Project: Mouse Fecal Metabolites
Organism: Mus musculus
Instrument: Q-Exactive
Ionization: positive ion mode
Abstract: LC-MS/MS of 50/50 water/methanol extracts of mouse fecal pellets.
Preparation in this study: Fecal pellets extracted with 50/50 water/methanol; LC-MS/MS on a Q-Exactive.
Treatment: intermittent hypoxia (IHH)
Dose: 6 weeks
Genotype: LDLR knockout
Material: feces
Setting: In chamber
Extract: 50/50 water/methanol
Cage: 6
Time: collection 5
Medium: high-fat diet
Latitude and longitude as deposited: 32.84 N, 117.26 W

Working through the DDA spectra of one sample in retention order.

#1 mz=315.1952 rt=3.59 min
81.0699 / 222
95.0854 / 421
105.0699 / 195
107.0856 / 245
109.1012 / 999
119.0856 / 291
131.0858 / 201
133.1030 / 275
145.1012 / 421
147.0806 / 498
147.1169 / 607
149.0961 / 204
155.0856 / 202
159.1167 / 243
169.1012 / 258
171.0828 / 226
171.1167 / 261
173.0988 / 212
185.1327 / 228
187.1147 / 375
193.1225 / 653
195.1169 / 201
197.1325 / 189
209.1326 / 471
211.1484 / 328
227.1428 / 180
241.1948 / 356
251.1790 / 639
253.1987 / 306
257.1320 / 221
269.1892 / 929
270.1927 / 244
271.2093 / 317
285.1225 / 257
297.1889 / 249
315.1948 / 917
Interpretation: Ion formula C20H27O3+; adduct and structure open.
Peak assignments: 81.0699 = C6H9+; 95.0854 = C7H11+; 105.0699 = C8H9+; 107.0856 = C8H11+; 109.1012 = C8H13+; 119.0856 = C9H11+ loss of C11H16O3; 131.0858 = C10H11+ loss of C10H16O3; 145.1012 = C11H13+ loss of C9H14O3; 147.0806 = C10H11O+ loss of C10H16O2; 147.1169 = C11H15+ loss of C9H12O3; 149.0961 = C10H13O+ loss of C10H14O2; 155.0856 = C12H11+ loss of C8H16O3; 159.1167 = C12H15+ loss of C8H12O3; 169.1012 = C13H13+ loss of C7H14O3; 171.1167 = C13H15+ loss of C7H12O3; 185.1327 = C14H17+ loss of C6H10O3; 193.1225 = C12H17O2+ loss of C8H10O; 195.1169 = C15H15+ loss of C5H12O3; 197.1325 = C15H17+ loss of C5H10O3; 209.1326 = C16H17+ loss of C4H10O3; 211.1484 = C16H19+ loss of C4H8O3; 227.1428 = C16H19O+ loss of C4H8O2; 241.1948 = C18H25+ loss of C2H2O3; 251.1790 = C19H23+ loss of CH2O2 + H2O; 269.1892 = C19H25O+ loss of CH2O2; 315.1948 = C20H27O3+ precursor

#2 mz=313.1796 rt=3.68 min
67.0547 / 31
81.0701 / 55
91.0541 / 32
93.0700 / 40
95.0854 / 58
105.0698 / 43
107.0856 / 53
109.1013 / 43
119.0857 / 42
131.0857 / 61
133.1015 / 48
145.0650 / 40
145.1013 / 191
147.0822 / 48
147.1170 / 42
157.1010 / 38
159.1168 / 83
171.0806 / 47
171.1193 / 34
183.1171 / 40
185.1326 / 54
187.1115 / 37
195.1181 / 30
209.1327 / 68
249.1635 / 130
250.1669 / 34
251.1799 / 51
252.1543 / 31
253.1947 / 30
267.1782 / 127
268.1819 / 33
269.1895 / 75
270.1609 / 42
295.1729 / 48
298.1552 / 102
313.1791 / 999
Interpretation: Ion formula C20H25O3+; adduct and structure open.
Peak assignments: 67.0547 = C5H7+; 81.0701 = C6H9+; 91.0541 = C7H7+; 93.0700 = C7H9+; 95.0854 = C7H11+; 105.0698 = C8H9+; 107.0856 = C8H11+; 109.1013 = C8H13+; 119.0857 = C9H11+ loss of C11H14O3; 131.0857 = C10H11+ loss of C10H14O3; 133.1015 = C10H13+ loss of C10H12O3; 145.0650 = C10H9O+ loss of C10H16O2; 145.1013 = C11H13+ loss of C9H12O3; 147.1170 = C11H15+ loss of C9H10O3; 157.1010 = C12H13+ loss of C8H12O3; 159.1168 = C12H15+ loss of C8H10O3; 171.0806 = C12H11O+ loss of C8H14O2; 183.1171 = C14H15+ loss of C6H10O3; 185.1326 = C14H17+ loss of C6H8O3; 187.1115 = C13H15O+ loss of C7H10O2; 195.1181 = C15H15+ loss of C5H10O3; 209.1327 = C16H17+ loss of C4H8O3; 249.1635 = C19H21+ loss of CH2O2 + H2O; 251.1799 = C19H23+ loss of CH2O3; 269.1895 = C19H25O+ loss of CO2; 270.1609 = C18H22O2+•; 298.1552 = C19H22O3+•; 313.1791 = C20H25O3+ precursor

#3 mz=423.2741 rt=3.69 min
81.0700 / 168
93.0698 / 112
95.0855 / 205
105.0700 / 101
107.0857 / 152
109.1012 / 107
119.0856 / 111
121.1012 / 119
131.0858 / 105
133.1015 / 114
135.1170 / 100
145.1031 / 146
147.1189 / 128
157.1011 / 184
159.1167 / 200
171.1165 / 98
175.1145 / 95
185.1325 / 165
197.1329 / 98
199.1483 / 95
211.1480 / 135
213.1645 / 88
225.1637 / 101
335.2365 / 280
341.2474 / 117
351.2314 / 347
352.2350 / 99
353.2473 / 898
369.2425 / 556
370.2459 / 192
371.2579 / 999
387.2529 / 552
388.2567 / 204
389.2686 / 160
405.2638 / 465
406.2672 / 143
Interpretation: Level 3: related to the [M+H]+ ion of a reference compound, COC(=O)CCC(C)C1CCC2C3C(=O)C(O)C4CC(O)CCC4(C)C3CCC12C, with +O -CH2 (+1.9793 Da). Formula C24H38O6, [M+H]+. The link is tentative.
Peak assignments: 81.0700 = C6H9+; 93.0698 = C7H9+; 95.0855 = C7H11+; 105.0700 = C8H9+; 107.0857 = C8H11+; 109.1012 = C8H13+; 119.0856 = C9H11+; 121.1012 = C9H13+; 131.0858 = C10H11+; 133.1015 = C10H13+; 135.1170 = C10H15+; 157.1011 = C12H13+; 159.1167 = C12H15+; 171.1165 = C13H15+; 185.1325 = C14H17+; 197.1329 = C15H17+; 199.1483 = C15H19+; 211.1480 = C16H19+; 213.1645 = C16H21+; 225.1637 = C17H21+ loss of C7H18O6; 369.2425 = C24H33O3+ loss of 3 H2O; 387.2529 = C24H35O4+ loss of 2 H2O; 405.2638 = C24H37O5+ loss of H2O

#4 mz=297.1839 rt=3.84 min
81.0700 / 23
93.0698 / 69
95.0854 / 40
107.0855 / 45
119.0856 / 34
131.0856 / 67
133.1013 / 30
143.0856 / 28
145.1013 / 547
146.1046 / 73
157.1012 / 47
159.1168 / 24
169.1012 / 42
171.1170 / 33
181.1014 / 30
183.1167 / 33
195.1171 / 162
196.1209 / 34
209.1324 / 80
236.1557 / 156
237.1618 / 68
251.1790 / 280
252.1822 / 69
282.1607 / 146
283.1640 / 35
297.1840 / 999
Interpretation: Ion formula C20H25O2+; adduct and structure open. Likely class: Prenol lipids.
Peak assignments: 81.0700 = C6H9+; 93.0698 = C7H9+; 95.0854 = C7H11+; 107.0855 = C8H11+ loss of C12H14O2; 119.0856 = C9H11+ loss of C11H14O2; 131.0856 = C10H11+ loss of C10H14O2; 133.1013 = C10H13+ loss of C10H12O2; 143.0856 = C11H11+ loss of C9H14O2; 145.1013 = C11H13+ loss of C9H12O2; 157.1012 = C12H13+ loss of C8H12O2; 159.1168 = C12H15+ loss of C8H10O2; 169.1012 = C13H13+ loss of C7H12O2; 171.1170 = C13H15+ loss of C7H10O2; 181.1014 = C14H13+ loss of C6H12O2; 183.1167 = C14H15+ loss of C6H10O2; 195.1171 = C15H15+ loss of C5H10O2; 209.1324 = C16H17+ loss of C4H8O2; 236.1557 = C18H20+•; 251.1790 = C19H23+ loss of CH2O2; 282.1607 = C19H22O2+•; 297.1840 = C20H25O2+ precursor

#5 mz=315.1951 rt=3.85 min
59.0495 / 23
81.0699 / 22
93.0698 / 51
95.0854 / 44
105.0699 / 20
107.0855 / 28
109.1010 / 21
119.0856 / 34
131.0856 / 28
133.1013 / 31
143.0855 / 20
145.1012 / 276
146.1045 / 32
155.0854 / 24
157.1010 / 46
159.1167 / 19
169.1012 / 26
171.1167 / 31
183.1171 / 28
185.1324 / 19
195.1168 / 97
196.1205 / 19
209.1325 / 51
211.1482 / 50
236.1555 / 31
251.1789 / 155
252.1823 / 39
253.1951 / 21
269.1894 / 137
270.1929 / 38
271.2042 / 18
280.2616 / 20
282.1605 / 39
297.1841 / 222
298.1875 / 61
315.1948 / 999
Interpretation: Ion formula C20H27O3+; adduct and structure open. Likely class: Prenol lipids.
Peak assignments: 59.0495 = C3H7O+; 81.0699 = C6H9+; 93.0698 = C7H9+; 95.0854 = C7H11+; 105.0699 = C8H9+; 107.0855 = C8H11+; 109.1010 = C8H13+; 119.0856 = C9H11+ loss of C11H16O3; 131.0856 = C10H11+ loss of C10H16O3; 133.1013 = C10H13+ loss of C10H14O3; 143.0855 = C11H11+ loss of C9H16O3; 145.1012 = C11H13+ loss of C9H14O3; 155.0854 = C12H11+ loss of C8H16O3; 157.1010 = C12H13+ loss of C8H14O3; 159.1167 = C12H15+ loss of C8H12O3; 169.1012 = C13H13+ loss of C7H14O3; 171.1167 = C13H15+ loss of C7H12O3; 183.1171 = C14H15+ loss of C6H12O3; 185.1324 = C14H17+ loss of C6H10O3; 195.1168 = C15H15+ loss of C5H12O3; 209.1325 = C16H17+ loss of C4H10O3; 211.1482 = C16H19+ loss of C4H8O3; 236.1555 = C18H20+•; 251.1789 = C19H23+ loss of CH2O2 + H2O; 253.1951 = C19H25+ loss of CH2O3; 269.1894 = C19H25O+ loss of CH2O2; 271.2042 = C19H27O+ loss of CO2; 282.1605 = C19H22O2+•; 297.1841 = C20H25O2+ loss of H2O; 315.1948 = C20H27O3+ precursor
